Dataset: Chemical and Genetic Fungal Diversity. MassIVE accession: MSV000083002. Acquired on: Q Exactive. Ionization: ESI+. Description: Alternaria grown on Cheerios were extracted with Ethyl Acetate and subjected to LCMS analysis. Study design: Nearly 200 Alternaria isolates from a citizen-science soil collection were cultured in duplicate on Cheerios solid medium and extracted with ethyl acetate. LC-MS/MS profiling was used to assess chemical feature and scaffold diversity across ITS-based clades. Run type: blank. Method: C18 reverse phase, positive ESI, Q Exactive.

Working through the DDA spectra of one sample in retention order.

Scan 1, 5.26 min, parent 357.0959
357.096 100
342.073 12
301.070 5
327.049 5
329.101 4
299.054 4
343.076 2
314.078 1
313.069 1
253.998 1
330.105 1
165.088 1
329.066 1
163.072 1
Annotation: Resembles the [M+H]+ spectrum of Penduletin (COc1cc2oc(-c3ccc(O)cc3)c(OC)c(=O)c2c(O)c1OC, m/z 345.0969); the precursor differs by +C. Ion C19H17O7+, neutral C19H16O7. The formula is firmer than the structure.
Peaks:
  357.096 C19H17O7+ (precursor)
  342.073 C18H14O7+•
  327.049 C17H11O7+ (loss of C2H6)
  313.069 C17H13O6+ (loss of C2H4O)
  301.070 C16H13O6+ (loss of C3H4O)
  299.054 C16H11O6+ (loss of C3H6O)

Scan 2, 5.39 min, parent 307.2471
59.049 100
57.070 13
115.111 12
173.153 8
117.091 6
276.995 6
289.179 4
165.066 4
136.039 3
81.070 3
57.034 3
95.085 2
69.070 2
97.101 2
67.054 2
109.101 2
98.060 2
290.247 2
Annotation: Likely formula C16H34O5 ([M+H]+, ion C16H35O5+).
Ranked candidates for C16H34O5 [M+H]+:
  CCCCOCC(C)OCC(C)OCC(C)OCC(C)O: 0.30
  3-[3-[3-(3-butoxypropoxy)propoxy]propoxy]propan-1-ol, CCCCOCCCOCCCOCCCOCCCO: 0.24
  2-[2-[2-(2-butoxypropoxy)propoxy]propoxy]propan-1-ol, CCCCOC(C)COC(C)COC(C)COC(C)CO: 0.05
  none of these: 0.41
Peaks:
  173.153 C10H21O2+
  117.091 C6H13O2+
  115.111 C7H15O+
  59.049 C3H7O+
  57.070 C4H9+

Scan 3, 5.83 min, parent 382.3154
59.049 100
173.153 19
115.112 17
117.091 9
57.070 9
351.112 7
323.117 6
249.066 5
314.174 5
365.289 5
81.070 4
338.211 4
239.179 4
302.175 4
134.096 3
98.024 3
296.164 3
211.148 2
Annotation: Likely formula C19H40O6 ([M+NH4]+, ion C19H44NO6+).
Ranked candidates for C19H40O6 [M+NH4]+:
  5,8,11,14-tetramethyl-4,7,10,13,16-pentaoxaicosan-2-ol, CCCCOCC(C)OCC(C)OCC(C)OCC(C)OCC(C)O: 0.21
  CCCCOC(C)COC(C)COC(C)COC(C)COC(C)CO: 0.10
  CC(C)COC(C)COC(C)COC(C)COC(C)COC(C)CO: 0.06
  none of these: 0.63
Peaks:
  365.289 C19H41O6+ (loss of NH3)
  173.153 C10H21O2+
  117.091 C6H13O2+
  115.112 C7H15O+
  81.070 C6H9+
  59.049 C3H7O+
  57.070 C4H9+
